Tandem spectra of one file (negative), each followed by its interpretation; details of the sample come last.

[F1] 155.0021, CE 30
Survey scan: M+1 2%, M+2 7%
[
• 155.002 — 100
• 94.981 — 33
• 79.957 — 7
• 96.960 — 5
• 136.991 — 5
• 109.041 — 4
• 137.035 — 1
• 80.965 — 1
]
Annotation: Assigned ions: 136.991 C3H5O4S-, 96.960 HO4S-, 94.981 CH3O3S-. Composition C3H7O5S-; not identified further. Class: Organic sulfonic acids and derivatives. RT 0.8 min.

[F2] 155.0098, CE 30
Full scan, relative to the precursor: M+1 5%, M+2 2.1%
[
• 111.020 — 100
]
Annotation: Likely formula C5H4N2O4 ([M-H]-, ion C5H3N2O4-). RT 0.9 min.
Possible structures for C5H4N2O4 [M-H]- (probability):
Orotic acid, O=C(O)c1cc(O)nc(O)n1, p=36%
other, p=64%

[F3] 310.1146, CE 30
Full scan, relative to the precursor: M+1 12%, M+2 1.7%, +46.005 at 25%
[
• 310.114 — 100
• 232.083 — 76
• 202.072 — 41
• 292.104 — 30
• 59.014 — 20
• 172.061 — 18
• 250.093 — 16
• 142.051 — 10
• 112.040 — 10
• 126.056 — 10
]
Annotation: Composition C11H20NO9-; not identified further. RT 0.8 min.

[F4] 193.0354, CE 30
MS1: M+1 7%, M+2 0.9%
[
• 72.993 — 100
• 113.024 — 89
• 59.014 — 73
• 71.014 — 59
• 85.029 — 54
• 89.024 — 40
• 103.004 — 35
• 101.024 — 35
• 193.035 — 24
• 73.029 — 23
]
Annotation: Composition C6H9O7-; not identified further. Class: Organooxygen compounds. RT 0.8 min.

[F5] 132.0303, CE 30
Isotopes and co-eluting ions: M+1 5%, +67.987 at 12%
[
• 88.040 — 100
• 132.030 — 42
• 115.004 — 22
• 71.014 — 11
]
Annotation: Fragment formulas: 115.004 C4H3O4-, 88.040 C3H6NO2-, 71.014 C3H3O2-. Best structure, with high confidence: Aspartic acid, NC(CC(=O)O)C(=O)O (C4H7NO4, [M-H]-). RT 0.8 min.
Possible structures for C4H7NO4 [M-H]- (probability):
Aspartic acid, NC(CC(=O)O)C(=O)O, p=97%
other, p=3%

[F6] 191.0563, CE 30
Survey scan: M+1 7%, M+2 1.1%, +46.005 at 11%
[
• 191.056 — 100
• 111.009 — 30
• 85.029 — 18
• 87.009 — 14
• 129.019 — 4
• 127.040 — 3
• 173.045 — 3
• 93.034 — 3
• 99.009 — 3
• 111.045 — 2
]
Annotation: Composition C7H11O6-; not identified further. Class: Organooxygen compounds. RT 0.8 min.

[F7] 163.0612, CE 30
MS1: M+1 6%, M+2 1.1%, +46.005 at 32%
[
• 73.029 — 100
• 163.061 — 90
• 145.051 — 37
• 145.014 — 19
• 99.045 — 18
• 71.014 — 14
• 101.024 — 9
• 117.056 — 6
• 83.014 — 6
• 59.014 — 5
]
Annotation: Assigned ions: 145.051 C6H9O4-, 99.045 C5H7O2-, 73.029 C3H5O2-. Composition C6H11O5-; not identified further. RT 0.9 min.

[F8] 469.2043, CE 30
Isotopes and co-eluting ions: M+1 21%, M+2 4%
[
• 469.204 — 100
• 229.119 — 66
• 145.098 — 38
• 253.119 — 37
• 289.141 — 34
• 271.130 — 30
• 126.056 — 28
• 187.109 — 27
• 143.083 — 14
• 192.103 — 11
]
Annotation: Composition C18H33N2O12-; not identified further. RT 0.7 min.

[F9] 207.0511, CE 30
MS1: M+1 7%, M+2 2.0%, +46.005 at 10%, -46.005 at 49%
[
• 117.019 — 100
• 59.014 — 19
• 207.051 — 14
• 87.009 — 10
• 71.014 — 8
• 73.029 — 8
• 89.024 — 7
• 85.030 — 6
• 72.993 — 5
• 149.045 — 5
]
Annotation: Composition C7H11O7-; not identified further. RT 0.8 min.

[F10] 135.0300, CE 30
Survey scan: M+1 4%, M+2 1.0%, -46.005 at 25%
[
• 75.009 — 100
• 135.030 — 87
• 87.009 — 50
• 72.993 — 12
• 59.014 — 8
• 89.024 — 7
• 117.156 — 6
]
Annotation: Tentative: Threonic acid (C4H8O5, [M-H]-), C(O)(CO)C(O)C(=O)O, or a close isomer. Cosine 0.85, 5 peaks. RT 0.8 min.

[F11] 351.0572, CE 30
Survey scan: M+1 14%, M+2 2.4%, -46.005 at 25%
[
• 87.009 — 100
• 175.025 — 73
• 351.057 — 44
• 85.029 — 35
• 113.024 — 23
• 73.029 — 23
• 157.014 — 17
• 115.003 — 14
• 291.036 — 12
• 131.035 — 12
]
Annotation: Peaks explained: 175.025 C6H7O6-, 113.024 C5H5O3-, 87.009 C3H3O3-, 85.029 C4H5O2-. Composition C12H15O12-; not identified further. RT 0.8 min.

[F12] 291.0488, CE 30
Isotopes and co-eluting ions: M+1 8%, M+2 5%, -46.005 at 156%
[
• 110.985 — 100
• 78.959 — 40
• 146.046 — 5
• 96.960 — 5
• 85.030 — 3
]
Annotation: Composition C7H16O10P-; not identified further. Class: Organic phosphoric acids and derivatives. RT 0.8 min.

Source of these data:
MS platform: Thermo Scientific Q Exactive Plus
MassIVE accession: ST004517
